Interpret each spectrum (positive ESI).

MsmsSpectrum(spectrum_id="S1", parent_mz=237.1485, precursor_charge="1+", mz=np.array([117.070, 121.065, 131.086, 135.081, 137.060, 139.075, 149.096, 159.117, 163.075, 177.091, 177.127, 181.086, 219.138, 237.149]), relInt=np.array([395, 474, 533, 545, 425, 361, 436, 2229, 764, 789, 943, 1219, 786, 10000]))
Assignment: Ion C14H21O3+, likely [M+H]+ of C14H20O3; structure open. Estimated probability 0.90. Retention 7.8 min.
Peaks:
- 237.149 C14H21O3+ precursor
- 219.138 C14H19O2+ (H2O lost)
- 181.086 C10H13O3+ (C4H8 lost)
- 177.127 C12H17O+ (C2H4O2 lost)
- 177.091 C11H13O2+ (C3H8O lost)
- 163.075 C10H11O2+ (C4H10O lost)
- 159.117 C12H15+ (C2H6O3 lost)
- 149.096 C10H13O+ (C4H8O2 lost)
- 139.075 C8H11O2+ (C6H10O lost)
- 137.060 C8H9O2+ (C6H12O lost)
- 135.081 C9H11O+ (C5H10O2 lost)
- 131.086 C10H11+ (C4H10O3 lost)
- 121.065 C8H9O+ (C6H12O2 lost)
- 117.070 C9H9+ (C5H12O3 lost)

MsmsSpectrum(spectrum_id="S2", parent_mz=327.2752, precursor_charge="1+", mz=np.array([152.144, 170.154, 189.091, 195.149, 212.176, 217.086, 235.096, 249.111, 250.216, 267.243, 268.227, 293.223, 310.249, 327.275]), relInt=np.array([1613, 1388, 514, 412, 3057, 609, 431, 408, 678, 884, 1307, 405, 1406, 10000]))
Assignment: Ion C17H35N4O2+, likely [M+H]+ of C17H34N4O2; structure open. Estimated probability 0.93. Retention 7.8 min.
Peaks:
- 327.275 C17H35N4O2+ precursor
- 310.249 C17H32N3O2+ (NH3 lost)
- 267.243 C16H31N2O+ (CH4N2O lost)
- 212.176 C11H22N3O+ (C6H13NO lost)
- 195.149 C11H19N2O+ (C6H16N2O lost)
- 170.154 C10H20NO+ (C7H15N3O lost)
- 152.144 C10H18N+ (C7H17N3O2 lost)

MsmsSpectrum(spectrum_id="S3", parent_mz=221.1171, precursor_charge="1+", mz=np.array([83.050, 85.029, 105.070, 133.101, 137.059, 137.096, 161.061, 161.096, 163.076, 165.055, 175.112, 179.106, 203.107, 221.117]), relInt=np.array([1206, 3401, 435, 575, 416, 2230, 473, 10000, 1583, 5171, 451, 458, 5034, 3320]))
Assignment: Ion formula C13H17O3+; adduct and structure open. Estimated probability 1.00. Retention 8.1 min.
Peaks:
- 221.117 C13H17O3+ precursor
- 203.107 C13H15O2+ (H2O lost)
- 175.112 C12H15O+ (CH2O2 lost)
- 165.055 C9H9O3+ (C4H8 lost)
- 163.076 C10H11O2+ (C3H6O lost)
- 161.096 C11H13O+ (C2H4O2 lost)
- 161.061 C10H9O2+ (C3H8O lost)
- 137.096 C9H13O+ (C4H4O2 lost)
- 137.059 C8H9O2+ (C5H8O lost)
- 133.101 C10H13+ (C3H4O3 lost)
- 105.070 C8H9+ (C5H8O3 lost)
- 85.029 C4H5O2+ (C9H12O lost)
- 83.050 C5H7O+ (C8H10O2 lost)

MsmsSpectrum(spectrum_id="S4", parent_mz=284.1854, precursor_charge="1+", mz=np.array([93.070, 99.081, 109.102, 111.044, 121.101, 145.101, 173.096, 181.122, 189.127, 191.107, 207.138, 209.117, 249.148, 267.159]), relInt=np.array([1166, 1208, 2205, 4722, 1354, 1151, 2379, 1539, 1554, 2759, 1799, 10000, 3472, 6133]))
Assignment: Ion C15H26NO4+, likely [M+NH4]+ of C15H22O4; structure open. Estimated probability 0.99. Retention 8.2 min.
Peaks:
- 267.159 C15H23O4+ (NH3 lost)
- 249.148 C15H21O3+ (H2O + NH3 lost)
- 209.117 C12H17O3+ (C3H9NO lost)
- 191.107 C12H15O2+ (C3H11NO2 lost)
- 189.127 C13H17O+ (C2H9NO3 lost)
- 181.122 C11H17O2+ (C4H9NO2 lost)
- 173.096 C12H13O+ (C3H13NO3 lost)
- 145.101 C11H13+ (C4H13NO4 lost)
- 121.101 C9H13+ (C6H13NO4 lost)
- 111.044 C6H7O2+ (C9H19NO2 lost)
- 109.102 C8H13+ (C7H13NO4 lost)
- 99.081 C6H11O+ (C9H15NO3 lost)
- 93.070 C7H9+ (C8H17NO4 lost)

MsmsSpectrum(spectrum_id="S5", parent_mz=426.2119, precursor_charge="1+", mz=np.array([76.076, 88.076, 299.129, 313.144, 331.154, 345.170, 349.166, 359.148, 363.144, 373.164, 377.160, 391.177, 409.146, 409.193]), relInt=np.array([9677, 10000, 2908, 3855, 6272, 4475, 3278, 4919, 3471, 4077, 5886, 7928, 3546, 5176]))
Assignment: Ion formula C21H32NO8+; adduct and structure open. Estimated probability 0.98. Retention 8.4 min.
Peaks:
- 391.177 C21H27O7+ (H2O + NH3 lost)
- 377.160 C20H25O7+ (CH7NO lost)
- 363.144 C19H23O7+ (C2H9NO lost)
- 349.166 C19H25O6+ (C2H7NO2 lost)
- 345.170 C20H25O5+ (CH7NO3 lost)
- 331.154 C19H23O5+ (C2H9NO3 lost)
- 313.144 C19H21O4+ (C2H11NO4 lost)
- 299.129 C18H19O4+ (C3H13NO4 lost)

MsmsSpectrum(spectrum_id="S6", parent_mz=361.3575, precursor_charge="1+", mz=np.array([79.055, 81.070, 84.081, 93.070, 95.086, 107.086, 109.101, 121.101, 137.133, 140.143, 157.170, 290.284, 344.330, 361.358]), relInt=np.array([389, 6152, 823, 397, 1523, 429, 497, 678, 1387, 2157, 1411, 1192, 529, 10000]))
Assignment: Ion C24H45N2+, likely [M+H]+ of C24H44N2; structure open. Estimated probability 0.97. Retention 8.7 min.
Candidates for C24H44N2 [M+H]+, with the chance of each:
- CC(C)=CCCC(C)=CCCC(C)=CCN(CC=C(C)C)CCCCN (in silico) 21%
- none of these 79%
Peaks:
- 361.358 C24H45N2+ precursor
- 157.170 C9H21N2+
- 140.143 C9H18N+
- 137.133 C10H17+
- 121.101 C9H13+
- 109.101 C8H13+
- 107.086 C8H11+
- 95.086 C7H11+
- 93.070 C7H9+
- 84.081 C5H10N+
- 81.070 C6H9+
- 79.055 C6H7+

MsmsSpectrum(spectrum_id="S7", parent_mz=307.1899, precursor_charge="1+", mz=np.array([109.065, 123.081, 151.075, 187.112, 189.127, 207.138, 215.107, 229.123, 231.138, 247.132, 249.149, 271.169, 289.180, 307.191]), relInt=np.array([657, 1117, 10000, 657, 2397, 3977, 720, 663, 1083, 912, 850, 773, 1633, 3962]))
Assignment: Ion formula C18H27O4+; adduct and structure open. Estimated probability 1.00. Retention 8.7 min.
Peaks:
- 307.191 C18H27O4+ precursor
- 289.180 C18H25O3+ (H2O lost)
- 271.169 C18H23O2+ (2 H2O lost)
- 249.149 C15H21O3+ (C3H6O lost)
- 231.138 C15H19O2+ (C3H8O2 lost)
- 229.123 C15H17O2+ (C3H10O2 lost)
- 207.138 C13H19O2+ (C5H8O2 lost)
- 189.127 C13H17O+ (C5H10O3 lost)
- 187.112 C13H15O+ (C5H12O3 lost)
- 151.075 C9H11O2+ (C9H16O2 lost)
- 123.081 C8H11O+ (C10H16O3 lost)
- 109.065 C7H9O+ (C11H18O3 lost)

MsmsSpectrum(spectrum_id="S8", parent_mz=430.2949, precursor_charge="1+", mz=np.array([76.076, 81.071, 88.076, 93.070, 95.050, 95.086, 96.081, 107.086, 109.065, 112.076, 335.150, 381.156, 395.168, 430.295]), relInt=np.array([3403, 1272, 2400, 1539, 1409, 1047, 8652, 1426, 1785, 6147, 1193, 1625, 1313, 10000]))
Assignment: Ion formula C26H40NO4+; adduct and structure open. Class: Prenol lipids. Estimated probability 1.00. Retention 8.8 min.
Peaks:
- 430.295 C26H40NO4+ precursor
- 112.076 C6H10NO+
- 109.065 C7H9O+
- 107.086 C8H11+
- 96.081 C6H10N+
- 95.086 C7H11+
- 95.050 C6H7O+
- 93.070 C7H9+
- 88.076 C4H10NO+
- 81.071 C6H9+
- 76.076 C3H10NO+

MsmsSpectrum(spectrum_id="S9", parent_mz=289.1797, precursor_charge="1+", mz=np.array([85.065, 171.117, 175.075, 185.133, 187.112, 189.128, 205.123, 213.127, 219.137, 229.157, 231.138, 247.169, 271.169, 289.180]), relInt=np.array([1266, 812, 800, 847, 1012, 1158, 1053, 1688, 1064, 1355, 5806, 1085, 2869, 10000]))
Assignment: Ion formula C18H25O3+; adduct and structure open. Estimated probability 1.00. Retention 8.8 min.
Peaks:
- 289.180 C18H25O3+ precursor
- 271.169 C18H23O2+ (H2O lost)
- 231.138 C15H19O2+ (C3H6O lost)
- 205.123 C13H17O2+ (C5H8O lost)
- 189.128 C13H17O+ (C5H8O2 lost)
- 187.112 C13H15O+ (C5H10O2 lost)
- 185.133 C14H17+ (C4H8O3 lost)
- 175.075 C11H11O2+ (C7H14O lost)
- 171.117 C13H15+ (C5H10O3 lost)
- 85.065 C5H9O+

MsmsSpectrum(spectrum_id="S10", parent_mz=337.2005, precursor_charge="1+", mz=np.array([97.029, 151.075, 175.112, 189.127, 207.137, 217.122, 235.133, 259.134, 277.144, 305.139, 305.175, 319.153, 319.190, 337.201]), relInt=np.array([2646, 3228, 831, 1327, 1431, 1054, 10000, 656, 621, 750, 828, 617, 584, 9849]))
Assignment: Ion formula C19H29O5+; adduct and structure open. Estimated probability 1.00. Retention 8.9 min.
Peaks:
- 337.201 C19H29O5+ precursor
- 319.190 C19H27O4+ (H2O lost)
- 305.175 C18H25O4+ (CH4O lost)
- 277.144 C16H21O4+ (C3H8O lost)
- 259.134 C16H19O3+ (C3H10O2 lost)
- 235.133 C14H19O3+ (C5H10O2 lost)
- 217.122 C14H17O2+ (C5H12O3 lost)
- 189.127 C13H17O+ (C6H12O4 lost)
- 175.112 C12H15O+ (C7H14O4 lost)
- 151.075 C9H11O2+ (C10H18O3 lost)
- 97.029 C5H5O2+

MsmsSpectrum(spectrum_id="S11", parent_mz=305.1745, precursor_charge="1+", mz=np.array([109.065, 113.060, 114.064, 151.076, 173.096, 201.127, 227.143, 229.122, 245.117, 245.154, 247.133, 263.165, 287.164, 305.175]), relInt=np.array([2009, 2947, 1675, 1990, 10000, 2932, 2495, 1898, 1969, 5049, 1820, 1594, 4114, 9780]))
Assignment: Ion formula C18H25O4+; adduct and structure open. Estimated probability 1.00. Retention 9.0 min.
Peaks:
- 305.175 C18H25O4+ precursor
- 287.164 C18H23O3+ (H2O lost)
- 263.165 C16H23O3+ (C2H2O lost)
- 247.133 C15H19O3+ (C3H6O lost)
- 245.154 C16H21O2+ (C2H4O2 lost)
- 245.117 C15H17O3+ (C3H8O lost)
- 229.122 C15H17O2+ (C3H8O2 lost)
- 201.127 C14H17O+ (C4H8O3 lost)
- 173.096 C12H13O+ (C6H12O3 lost)
- 151.076 C9H11O2+ (C9H14O2 lost)
- 113.060 C6H9O2+ (C12H16O2 lost)
- 109.065 C7H9O+ (C11H16O3 lost)

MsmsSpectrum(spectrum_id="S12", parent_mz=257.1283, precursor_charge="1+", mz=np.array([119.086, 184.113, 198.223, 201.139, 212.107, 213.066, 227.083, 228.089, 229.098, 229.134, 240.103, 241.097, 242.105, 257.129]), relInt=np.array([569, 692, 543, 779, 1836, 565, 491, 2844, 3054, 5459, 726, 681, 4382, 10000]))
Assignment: Ion formula C15H17N2O2+; adduct and structure open. Estimated probability 1.00. Retention 9.0 min.
Peaks:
- 257.129 C15H17N2O2+ precursor
- 242.105 C14H14N2O2+•
- 241.097 C14H13N2O2+ (CH4 lost)
- 240.103 C15H14NO2+ (NH3 lost)
- 229.134 C14H17N2O+ (CO lost)
- 229.098 C13H13N2O2+ (C2H4 lost)
- 227.083 C13H11N2O2+ (C2H6 lost)
- 213.066 C12H9N2O2+ (C3H8 lost)
- 201.139 C13H17N2+ (C2O2 lost)
- 184.113 C13H14N+ (C2H3NO2 lost)
- 119.086 C9H11+ (C6H6N2O2 lost)

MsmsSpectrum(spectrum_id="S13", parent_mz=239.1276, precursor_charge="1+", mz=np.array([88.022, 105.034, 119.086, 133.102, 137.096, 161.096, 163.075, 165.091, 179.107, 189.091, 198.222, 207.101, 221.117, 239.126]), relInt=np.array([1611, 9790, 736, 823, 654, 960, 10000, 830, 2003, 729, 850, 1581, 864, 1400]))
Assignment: Ion C13H19O4+, likely [M+H]+ of C13H18O4; structure open. Class: Benzene and substituted derivatives. Estimated probability 0.99. Retention 9.1 min.
Peaks:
- 239.126 C13H19O4+ precursor
- 221.117 C13H17O3+ (H2O lost)
- 207.101 C12H15O3+ (CH4O lost)
- 189.091 C12H13O2+ (CH6O2 lost)
- 179.107 C11H15O2+ (C2H4O2 lost)
- 165.091 C10H13O2+ (C3H6O2 lost)
- 163.075 C10H11O2+ (C3H8O2 lost)
- 161.096 C11H13O+ (C2H6O3 lost)
- 137.096 C9H13O+ (C4H6O3 lost)
- 133.102 C10H13+ (C3H6O4 lost)
- 119.086 C9H11+ (C4H8O4 lost)
- 105.034 C7H5O+ (C6H14O3 lost)

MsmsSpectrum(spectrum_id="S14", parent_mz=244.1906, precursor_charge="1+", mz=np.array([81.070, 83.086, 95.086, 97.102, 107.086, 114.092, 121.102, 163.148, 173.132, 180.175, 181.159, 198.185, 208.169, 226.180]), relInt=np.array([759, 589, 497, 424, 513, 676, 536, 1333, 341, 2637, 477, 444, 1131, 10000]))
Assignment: Ion C13H26NO3+, likely [M+H]+ of C13H25NO3; structure open. Class: Fatty Acyls. Estimated probability 0.99. Retention 9.1 min.
Candidates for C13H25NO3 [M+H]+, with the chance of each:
- 13-amino-13-oxotridecanoic acid, NC(=O)CCCCCCCCCCCC(=O)O (in silico) 21%
- none of these 79%
Peaks:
- 226.180 C13H24NO2+ (H2O lost)
- 208.169 C13H22NO+ (2 H2O lost)
- 198.185 C12H24NO+ (CH2O2 lost)
- 181.159 C12H21O+ (CH5NO2 lost)
- 180.175 C12H22N+ (CH2O2 + H2O lost)
- 163.148 C12H19+ (CH7NO3 lost)
- 121.102 C9H13+ (C4H13NO3 lost)
- 114.092 C6H12NO+ (C7H14O2 lost)
- 107.086 C8H11+ (C5H15NO3 lost)
- 97.102 C7H13+ (C6H13NO3 lost)
- 95.086 C7H11+ (C6H15NO3 lost)
- 83.086 C6H11+ (C7H15NO3 lost)
- 81.070 C6H9+ (C7H17NO3 lost)

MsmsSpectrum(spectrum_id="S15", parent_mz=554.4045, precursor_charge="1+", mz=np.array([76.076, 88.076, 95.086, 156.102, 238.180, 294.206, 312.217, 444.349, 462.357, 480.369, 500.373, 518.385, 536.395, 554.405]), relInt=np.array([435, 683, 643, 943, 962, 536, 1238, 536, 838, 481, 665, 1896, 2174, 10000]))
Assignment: Ion formula C31H56NO7+; adduct and structure open. Estimated probability 0.91. Retention 9.1 min.
Peaks:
- 554.405 C31H56NO7+ precursor
- 536.395 C31H54NO6+ (H2O lost)
- 518.385 C31H52NO5+ (2 H2O lost)
- 480.369 C28H50NO5+ (C3H6O2 lost)
- 444.349 C28H46NO3+ (C3H10O4 lost)
- 294.206 C17H28NO3+
- 238.180 C14H24NO2+
- 156.102 C8H14NO2+
- 95.086 C7H11+
- 88.076 C4H10NO+
- 76.076 C3H10NO+

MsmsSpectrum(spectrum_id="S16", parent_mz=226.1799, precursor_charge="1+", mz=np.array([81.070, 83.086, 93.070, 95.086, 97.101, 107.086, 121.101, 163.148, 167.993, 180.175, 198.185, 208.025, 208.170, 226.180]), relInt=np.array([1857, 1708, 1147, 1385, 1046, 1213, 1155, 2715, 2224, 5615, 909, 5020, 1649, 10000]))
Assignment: Ion formula C13H24NO2+; adduct and structure open. Estimated probability 1.00. Retention 9.1 min.
Candidates, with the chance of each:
- 13-amino-13-oxotridecanoic acid, NC(=O)CCCCCCCCCCCC(=O)O as [M+H-H2O]+ (in silico) 8%
- 12-cyanododecanoic acid, N#CCCCCCCCCCCCC(=O)O as [M+H]+ 3%
- none of these 89%
Peaks:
- 226.180 C13H24NO2+ precursor
- 208.170 C13H22NO+ (H2O lost)
- 180.175 C12H22N+ (CH2O2 lost)
- 163.148 C12H19+ (CH5NO2 lost)
- 121.101 C9H13+ (C4H11NO2 lost)
- 107.086 C8H11+ (C5H13NO2 lost)
- 97.101 C7H13+ (C6H11NO2 lost)
- 95.086 C7H11+ (C6H13NO2 lost)
- 93.070 C7H9+ (C6H15NO2 lost)
- 83.086 C6H11+ (C7H13NO2 lost)
- 81.070 C6H9+ (C7H15NO2 lost)

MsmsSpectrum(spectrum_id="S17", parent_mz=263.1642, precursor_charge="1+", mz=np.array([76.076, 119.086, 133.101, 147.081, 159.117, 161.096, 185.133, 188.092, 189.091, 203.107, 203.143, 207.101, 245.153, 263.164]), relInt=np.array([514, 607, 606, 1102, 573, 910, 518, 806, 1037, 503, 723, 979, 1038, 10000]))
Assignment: Ion formula C16H23O3+; adduct and structure open. Estimated probability 1.00. Retention 9.3 min.
Peaks:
- 263.164 C16H23O3+ precursor
- 203.143 C14H19O+ (C2H4O2 lost)
- 203.107 C13H15O2+ (C3H8O lost)
- 189.091 C12H13O2+ (C4H10O lost)
- 185.133 C14H17+ (C2H6O3 lost)
- 161.096 C11H13O+ (C5H10O2 lost)
- 159.117 C12H15+ (C4H8O3 lost)
- 147.081 C10H11O+ (C6H12O2 lost)
- 133.101 C10H13+ (C6H10O3 lost)
- 119.086 C9H11+ (C7H12O3 lost)

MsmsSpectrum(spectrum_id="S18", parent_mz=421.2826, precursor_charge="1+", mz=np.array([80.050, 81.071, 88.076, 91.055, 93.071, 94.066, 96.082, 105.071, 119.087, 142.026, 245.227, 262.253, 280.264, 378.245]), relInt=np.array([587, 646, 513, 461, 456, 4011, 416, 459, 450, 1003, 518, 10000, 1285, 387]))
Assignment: Ion C20H42N2O5P+, likely [M+H]+ of C20H41N2O5P; structure open. Estimated probability 0.96. Retention 9.4 min.
Candidates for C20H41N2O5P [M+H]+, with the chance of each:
- CCCCCCCCCC=CCCC=CC(O)C(N)COP(=O)(O)OCCN (in silico) 16%
- none of these 84%
Peaks:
- 280.264 C18H34NO+ (C2H8NO4P lost)
- 262.253 C18H32N+ (C2H10NO5P lost)
- 245.227 C18H29+ (C2H13N2O5P lost)
- 142.026 C2H9NO4P+
- 119.087 C9H11+
- 105.071 C8H9+
- 96.082 C6H10N+
- 94.066 C6H8N+
- 93.071 C7H9+
- 91.055 C7H7+
- 88.076 C4H10NO+
- 81.071 C6H9+
- 80.050 C5H6N+

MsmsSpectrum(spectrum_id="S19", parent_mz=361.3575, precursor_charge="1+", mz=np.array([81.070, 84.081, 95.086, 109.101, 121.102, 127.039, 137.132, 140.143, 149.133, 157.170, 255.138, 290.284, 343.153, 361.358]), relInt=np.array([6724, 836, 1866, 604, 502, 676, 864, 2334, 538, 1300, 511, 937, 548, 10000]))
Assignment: Ion C24H45N2+, likely [M+H]+ of C24H44N2; structure open. Estimated probability 0.87. Retention 9.5 min.
Peaks:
- 361.358 C24H45N2+ precursor
- 290.284 C20H36N+ (C4H9N lost)
- 157.170 C9H21N2+
- 149.133 C11H17+
- 140.143 C9H18N+
- 137.132 C10H17+
- 121.102 C9H13+
- 109.101 C8H13+
- 95.086 C7H11+
- 84.081 C5H10N+
- 81.070 C6H9+

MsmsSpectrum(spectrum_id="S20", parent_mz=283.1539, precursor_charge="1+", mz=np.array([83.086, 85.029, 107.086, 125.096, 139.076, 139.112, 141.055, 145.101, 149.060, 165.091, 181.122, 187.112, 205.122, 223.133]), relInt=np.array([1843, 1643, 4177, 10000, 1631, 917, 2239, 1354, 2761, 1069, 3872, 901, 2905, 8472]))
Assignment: Ion C15H23O5+, likely [M+H]+ of C15H22O5; structure open. Estimated probability 0.88. Retention 9.6 min.
Peaks:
- 223.133 C13H19O3+ (C2H4O2 lost)
- 205.122 C13H17O2+ (C2H6O3 lost)
- 187.112 C13H15O+ (C2H8O4 lost)
- 181.122 C11H17O2+ (C4H6O3 lost)
- 165.091 C10H13O2+ (C5H10O3 lost)
- 149.060 C9H9O2+ (C6H14O3 lost)
- 145.101 C11H13+ (C4H10O5 lost)
- 141.055 C7H9O3+ (C8H14O2 lost)
- 139.112 C9H15O+ (C6H8O4 lost)
- 139.076 C8H11O2+ (C7H12O3 lost)
- 125.096 C8H13O+ (C7H10O4 lost)
- 107.086 C8H11+ (C7H12O5 lost)
- 85.029 C4H5O2+ (C11H18O3 lost)
- 83.086 C6H11+

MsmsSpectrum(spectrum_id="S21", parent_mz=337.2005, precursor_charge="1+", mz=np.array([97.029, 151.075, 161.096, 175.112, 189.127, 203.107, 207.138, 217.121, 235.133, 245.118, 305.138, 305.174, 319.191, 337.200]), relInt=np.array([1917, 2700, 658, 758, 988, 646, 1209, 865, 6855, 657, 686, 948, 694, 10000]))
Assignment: Ion formula C19H29O5+; adduct and structure open. Estimated probability 0.99. Retention 9.6 min.
Peaks:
- 337.200 C19H29O5+ precursor
- 319.191 C19H27O4+ (H2O lost)
- 235.133 C14H19O3+ (C5H10O2 lost)
- 207.138 C13H19O2+ (C6H10O3 lost)
- 203.107 C13H15O2+ (C6H14O3 lost)
- 175.112 C12H15O+ (C7H14O4 lost)
- 161.096 C11H13O+ (C8H16O4 lost)
- 151.075 C9H11O2+ (C10H18O3 lost)
- 97.029 C5H5O2+

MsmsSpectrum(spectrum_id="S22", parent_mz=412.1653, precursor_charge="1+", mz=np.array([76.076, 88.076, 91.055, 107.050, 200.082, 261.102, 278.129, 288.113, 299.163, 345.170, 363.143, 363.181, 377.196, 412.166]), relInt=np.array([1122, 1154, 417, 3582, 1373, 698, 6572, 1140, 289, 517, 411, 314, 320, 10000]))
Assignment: Level 3: C25H21N3O3 | [M+H]+ | Coelenteramide or isomer | O=C(Cc1ccc(O)cc1)Nc1ncc(-c2ccc(O)cc2)nc1Cc1ccccc1. Belongs to Benzenoids > Benzene and substituted derivatives. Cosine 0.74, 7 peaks. Retention 9.8 min.
Peaks:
- 412.166 C25H22N3O3+ precursor
- 288.113 C18H14N3O+ (C7H8O2 lost)
- 278.129 C17H16N3O+ (C8H6O2 lost)
- 200.082 C11H10N3O+
- 107.050 C7H7O+
- 91.055 C7H7+

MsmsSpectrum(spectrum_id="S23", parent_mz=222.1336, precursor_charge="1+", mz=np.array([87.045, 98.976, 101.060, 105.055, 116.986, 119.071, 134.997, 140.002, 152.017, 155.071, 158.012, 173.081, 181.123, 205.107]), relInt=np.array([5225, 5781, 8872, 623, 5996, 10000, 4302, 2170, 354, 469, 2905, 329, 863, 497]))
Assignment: Ion formula C9H20NO5+; adduct and structure open. This ion alone may not settle the call. Estimated probability 0.98. Retention 10.4 min.
Peaks:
- 205.107 C9H17O5+ (NH3 lost)
- 155.071 C8H11O3+ (CH9NO2 lost)
- 119.071 C5H11O3+ (C4H9NO2 lost)
- 105.055 C4H9O3+ (C5H11NO2 lost)
- 101.060 C5H9O2+ (C4H11NO3 lost)
- 87.045 C4H7O2+ (C5H13NO3 lost)

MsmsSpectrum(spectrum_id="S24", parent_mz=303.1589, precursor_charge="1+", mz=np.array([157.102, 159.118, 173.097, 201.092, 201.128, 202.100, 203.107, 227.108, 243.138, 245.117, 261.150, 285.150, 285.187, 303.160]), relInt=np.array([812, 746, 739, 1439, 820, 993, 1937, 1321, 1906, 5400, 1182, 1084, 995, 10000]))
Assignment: Ion formula C18H23O4+; adduct and structure open. Estimated probability 1.00. Retention 10.5 min.
Peaks:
- 303.160 C18H23O4+ precursor
- 285.150 C18H21O3+ (H2O lost)
- 261.150 C16H21O3+ (C2H2O lost)
- 245.117 C15H17O3+ (C3H6O lost)
- 243.138 C16H19O2+ (C2H4O2 lost)
- 227.108 C15H15O2+ (C3H8O2 lost)
- 203.107 C13H15O2+ (C5H8O2 lost)
- 202.100 C13H14O2+•
- 201.128 C14H17O+ (C4H6O3 lost)
- 201.092 C13H13O2+ (C5H10O2 lost)
- 173.097 C12H13O+ (C6H10O3 lost)
- 159.118 C12H15+ (C6H8O4 lost)
- 157.102 C12H13+ (C6H10O4 lost)

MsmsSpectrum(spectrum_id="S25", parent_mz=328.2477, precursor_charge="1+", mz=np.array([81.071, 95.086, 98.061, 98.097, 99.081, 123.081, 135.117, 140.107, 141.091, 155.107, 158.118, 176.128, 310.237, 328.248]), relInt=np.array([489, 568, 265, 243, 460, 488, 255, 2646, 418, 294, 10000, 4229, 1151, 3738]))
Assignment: [M+H]+ of C18H33NO4; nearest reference CC1CCCCCCCC(=O)NC(CC(C)C)C(O)CC(=O)O1, or a close isomer. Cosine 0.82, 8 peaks. Retention 10.7 min.
Peaks:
- 328.248 C18H34NO4+ precursor
- 176.128 C8H18NO3+ (C10H16O lost)
- 158.118 C8H16NO2+ (C10H18O2 lost)
- 140.107 C8H14NO+ (C10H20O3 lost)
- 135.117 C10H15+ (C8H19NO4 lost)
- 123.081 C8H11O+

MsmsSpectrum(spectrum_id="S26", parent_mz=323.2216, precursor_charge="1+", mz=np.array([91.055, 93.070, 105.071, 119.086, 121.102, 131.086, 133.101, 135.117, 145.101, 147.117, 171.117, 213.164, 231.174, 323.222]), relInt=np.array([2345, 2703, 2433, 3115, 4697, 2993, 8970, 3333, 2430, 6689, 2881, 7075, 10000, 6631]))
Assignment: Ion formula C19H31O4+; adduct and structure open. Estimated probability 1.00. Retention 10.8 min.
Peaks:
- 323.222 C19H31O4+ precursor
- 231.174 C16H23O+ (C3H8O3 lost)
- 213.164 C16H21+ (C3H10O4 lost)
- 171.117 C13H15+ (C6H16O4 lost)
- 147.117 C11H15+ (C8H16O4 lost)
- 145.101 C11H13+ (C8H18O4 lost)
- 135.117 C10H15+ (C9H16O4 lost)
- 133.101 C10H13+ (C9H18O4 lost)
- 131.086 C10H11+ (C9H20O4 lost)
- 121.102 C9H13+
- 119.086 C9H11+
- 105.071 C8H9+
- 93.070 C7H9+
- 91.055 C7H7+

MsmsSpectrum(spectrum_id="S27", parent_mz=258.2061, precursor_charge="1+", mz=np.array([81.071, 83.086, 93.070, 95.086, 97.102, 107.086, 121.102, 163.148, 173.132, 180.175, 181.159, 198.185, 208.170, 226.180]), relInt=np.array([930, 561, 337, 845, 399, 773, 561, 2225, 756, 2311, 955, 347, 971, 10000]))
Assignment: Ion formula C14H28NO3+; adduct and structure open. Class: Fatty Acyls. Estimated probability 1.00. Retention 10.9 min.
Peaks:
- 226.180 C13H24NO2+ (CH4O lost)
- 208.170 C13H22NO+ (CH6O2 lost)
- 181.159 C12H21O+ (C2H7NO2 lost)
- 180.175 C12H22N+ (C2H6O3 lost)
- 173.132 C13H17+ (CH11NO3 lost)
- 163.148 C12H19+ (C2H9NO3 lost)
- 121.102 C9H13+ (C5H15NO3 lost)
- 107.086 C8H11+ (C6H17NO3 lost)
- 95.086 C7H11+ (C7H17NO3 lost)
- 83.086 C6H11+ (C8H17NO3 lost)
- 81.071 C6H9+ (C8H19NO3 lost)

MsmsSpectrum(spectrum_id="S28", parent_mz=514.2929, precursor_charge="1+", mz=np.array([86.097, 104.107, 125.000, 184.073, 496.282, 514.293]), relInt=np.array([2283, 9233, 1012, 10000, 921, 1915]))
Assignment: Fragments are those of a lysophosphatidylcholine. Mass fits LPC 18:5, C26H44NO7P, as [M+H]+. Retention 11.1 min.
Peaks:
- 514.293 C26H45NO7P+ precursor
- 496.282 C26H43NO6P+ (H2O lost)
- 184.073 C5H15NO4P+
- 125.000 C2H6O4P+
- 104.107 C5H14NO+
- 86.097 C5H12N+

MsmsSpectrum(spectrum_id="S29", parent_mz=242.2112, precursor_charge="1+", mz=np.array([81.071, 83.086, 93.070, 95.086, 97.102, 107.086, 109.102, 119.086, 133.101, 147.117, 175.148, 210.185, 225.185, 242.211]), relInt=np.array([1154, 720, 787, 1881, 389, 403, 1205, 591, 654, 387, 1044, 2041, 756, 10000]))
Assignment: Ion formula C14H28NO2+; adduct and structure open. Estimated probability 1.00. Retention 11.1 min.
Peaks:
- 242.211 C14H28NO2+ precursor
- 225.185 C14H25O2+ (NH3 lost)
- 210.185 C13H24NO+ (CH4O lost)
- 175.148 C13H19+ (CH9NO2 lost)
- 147.117 C11H15+ (C3H13NO2 lost)
- 133.101 C10H13+ (C4H15NO2 lost)
- 119.086 C9H11+ (C5H17NO2 lost)
- 109.102 C8H13+ (C6H15NO2 lost)
- 107.086 C8H11+ (C6H17NO2 lost)
- 97.102 C7H13+ (C7H15NO2 lost)
- 95.086 C7H11+ (C7H17NO2 lost)
- 93.070 C7H9+ (C7H19NO2 lost)
- 83.086 C6H11+ (C8H17NO2 lost)
- 81.071 C6H9+ (C8H19NO2 lost)

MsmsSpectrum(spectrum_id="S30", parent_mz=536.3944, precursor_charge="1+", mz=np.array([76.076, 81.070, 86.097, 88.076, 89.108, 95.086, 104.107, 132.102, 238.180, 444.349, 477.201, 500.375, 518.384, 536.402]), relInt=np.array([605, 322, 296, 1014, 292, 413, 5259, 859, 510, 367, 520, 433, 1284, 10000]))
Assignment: Unknown. Retention 11.2 min.

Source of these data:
Source given for the study: environmental samples
Acquired on: Q Exactive
Preparation in this study: Solid-phase extracted (PPL) seawater DOM; native spray infusion with or without metal mix (Fe) addition; Q Exactive.
Treatment: no metal added
Setting: California Current Ecosystem surface seawater
Method: native electrospray, Q Exactive
Material: surface seawater DOM (PPL extract)
Data set: CCE 2017 Functional Metabolomics II (Native Spray - Metal Addition)
